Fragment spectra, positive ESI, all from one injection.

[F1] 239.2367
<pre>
mz 57.0707 intens 100 C4H9+ loss of C12H22O
mz 89.0603 intens 97
mz 175.9608 intens 76
mz 95.0861 intens 58 C7H11+ loss of C9H20O
mz 71.0863 intens 49 C5H11+ loss of C11H20O
mz 81.0705 intens 45 C6H9+ loss of C10H22O
mz 133.0861 intens 43
mz 109.1015 intens 36 C8H13+ loss of C8H18O
mz 83.0861 intens 31 C6H11+ loss of C10H20O
mz 85.1017 intens 30 C6H13+ loss of C10H18O
</pre>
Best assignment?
The ion is C16H31O+. (p = 0.99). Retention time: 1.7 min.

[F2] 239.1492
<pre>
mz 89.0602 intens 100 C4H9O2+ loss of C6H14O4
mz 57.0707 intens 68 C4H9+ loss of C6H14O6
mz 175.9607 intens 67
mz 95.0860 intens 46 C7H11+ loss of C3H12O6
mz 133.0860 intens 39 C6H13O3+ loss of C4H10O3
mz 71.0862 intens 39 C5H11+ loss of C5H12O6
mz 81.0705 intens 33 C6H9+ loss of C4H14O6
mz 83.0861 intens 25 C6H11+ loss of C4H12O6
mz 73.0291 intens 22 C3H5O2+ loss of C7H18O4
mz 109.1016 intens 22 C8H13+ loss of C2H10O6
</pre>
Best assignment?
The ion is C10H23O6+. (p = 0.98). Retention time: 2.0 min.
Possible structures for C10H22O6 [M+H]+ (probability): pentaethylene glycol, OCCOCCOCCOCCOCCO: 0.30; other: 0.70

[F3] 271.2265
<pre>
mz 95.0861 intens 100 C7H11+ loss of C9H20O3
mz 81.0705 intens 69 C6H9+ loss of C10H22O3
mz 109.1016 intens 65 C8H13+ loss of C8H18O3
mz 69.0706 intens 62 C5H9+
mz 57.0707 intens 59 C4H9+
mz 271.2272 intens 47 precursor
mz 83.0861 intens 46 C6H11+ loss of C10H20O3
mz 97.1017 intens 45 C7H13+ loss of C9H18O3
mz 217.1953 intens 37 C16H25+ loss of 3 H2O
mz 121.1016 intens 37 C9H13+ loss of C7H18O3
</pre>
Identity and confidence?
The ion is C16H31O3+. (p = 1.00). Retention time: 0.6 min.

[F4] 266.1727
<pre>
mz 266.1725 intens 100 precursor
mz 95.0860 intens 14 C7H11+ loss of C6H14NNaO3
mz 81.0706 intens 14 C6H9+ loss of C7H16NNaO3
mz 251.2010 intens 12
mz 71.0862 intens 10 C5H11+ loss of C8H14NNaO3
mz 109.1015 intens 8 C8H13+ loss of C5H12NNaO3
mz 57.0707 intens 8 C4H9+
mz 97.1017 intens 8 C7H13+ loss of C6H12NNaO3
mz 121.1014 intens 7 C9H13+ loss of C4H12NNaO3
mz 226.9543 intens 6
</pre>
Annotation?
The ion is C13H25NNaO3+. This ion alone may not settle the call. (p = 0.95). Retention time: 3.8 min.

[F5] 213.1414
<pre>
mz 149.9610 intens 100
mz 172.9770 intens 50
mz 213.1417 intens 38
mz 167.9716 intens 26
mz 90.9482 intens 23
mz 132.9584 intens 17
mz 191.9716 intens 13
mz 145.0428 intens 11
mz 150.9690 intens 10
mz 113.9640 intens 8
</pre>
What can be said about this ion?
Unknown. Retention time: 3.1 min.

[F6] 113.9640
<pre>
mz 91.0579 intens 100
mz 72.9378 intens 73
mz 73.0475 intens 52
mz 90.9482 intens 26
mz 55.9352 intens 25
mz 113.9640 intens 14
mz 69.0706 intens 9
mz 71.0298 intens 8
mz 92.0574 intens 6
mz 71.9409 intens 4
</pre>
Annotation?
Unassigned. Retention time: 2.0 min.

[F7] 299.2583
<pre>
mz 89.0603 intens 100
mz 133.0861 intens 59
mz 283.1753 intens 44
mz 95.0861 intens 43 C7H11+
mz 57.0707 intens 41 C4H9+
mz 81.0705 intens 38 C6H9+
mz 97.1017 intens 37 C7H13+
mz 83.0862 intens 36 C6H11+
mz 69.0706 intens 33 C5H9+
mz 109.1016 intens 33 C8H13+ loss of C10H22O3
</pre>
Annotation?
The ion is C18H35O3+. (p = 1.00). Retention time: 0.4 min.

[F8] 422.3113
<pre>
mz 277.2163 intens 100 C18H29O2+ loss of C3H15NO5
mz 369.2632 intens 32 C21H37O5+ loss of 2 H2O + NH3
mz 295.2268 intens 26 C18H31O3+ loss of C3H13NO4
mz 278.2193 intens 23
mz 387.2747 intens 20 C21H39O6+ loss of H2O + NH3
mz 165.1279 intens 19 C11H17O+
mz 121.1015 intens 16 C9H13+
mz 113.0965 intens 14 C7H13O+
mz 81.0706 intens 14 C6H9+
mz 370.2679 intens 13
</pre>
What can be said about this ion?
Likely formula C21H40O7 ([M+NH4]+, ion C21H44NO7+). (p = 0.96). Retention time: 3.9 min.

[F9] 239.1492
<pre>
mz 89.0603 intens 100 C4H9O2+ loss of C6H14O4
mz 57.0707 intens 78 C4H9+ loss of C6H14O6
mz 175.9606 intens 75
mz 71.0862 intens 50 C5H11+ loss of C5H12O6
mz 81.0705 intens 46 C6H9+ loss of C4H14O6
mz 133.0861 intens 41 C6H13O3+ loss of C4H10O3
mz 95.0860 intens 39 C7H11+ loss of C3H12O6
mz 83.0862 intens 23 C6H11+ loss of C4H12O6
mz 85.1017 intens 21 C6H13+ loss of C4H10O6
mz 109.1015 intens 20 C8H13+ loss of C2H10O6
</pre>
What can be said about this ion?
The ion is C10H23O6+. (p = 0.98). Retention time: 1.6 min.
Possible structures for C10H22O6 [M+H]+ (probability): pentaethylene glycol, OCCOCCOCCOCCOCCO: 0.30; other: 0.70

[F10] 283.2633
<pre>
mz 89.0603 intens 100
mz 57.0707 intens 63 C4H9+
mz 133.0861 intens 51
mz 71.0863 intens 47 C5H11+
mz 69.0706 intens 40 C5H9+
mz 239.1490 intens 39
mz 73.0291 intens 34 C3H5O2+
mz 95.0861 intens 34 C7H11+ loss of C11H24O2
mz 83.0862 intens 33 C6H11+
mz 81.0705 intens 31 C6H9+
</pre>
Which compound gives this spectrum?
The ion is C18H35O2+. (p = 1.00). Retention time: 0.1 min.

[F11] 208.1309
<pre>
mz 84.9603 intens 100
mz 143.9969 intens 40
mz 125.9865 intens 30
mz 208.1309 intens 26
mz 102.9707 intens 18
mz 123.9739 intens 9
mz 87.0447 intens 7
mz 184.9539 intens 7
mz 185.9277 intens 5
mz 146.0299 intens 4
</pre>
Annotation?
Unassigned. Retention time: 3.0 min.

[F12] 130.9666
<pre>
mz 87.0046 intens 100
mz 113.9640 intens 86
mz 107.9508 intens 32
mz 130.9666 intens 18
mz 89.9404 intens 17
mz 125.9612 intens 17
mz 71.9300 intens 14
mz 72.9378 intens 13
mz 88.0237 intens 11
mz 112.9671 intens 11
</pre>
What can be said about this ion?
Unassigned. Retention time: 3.1 min.

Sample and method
Instrument: Q Exactive
Study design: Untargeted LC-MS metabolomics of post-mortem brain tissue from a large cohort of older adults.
This injection: run type: blank
Study: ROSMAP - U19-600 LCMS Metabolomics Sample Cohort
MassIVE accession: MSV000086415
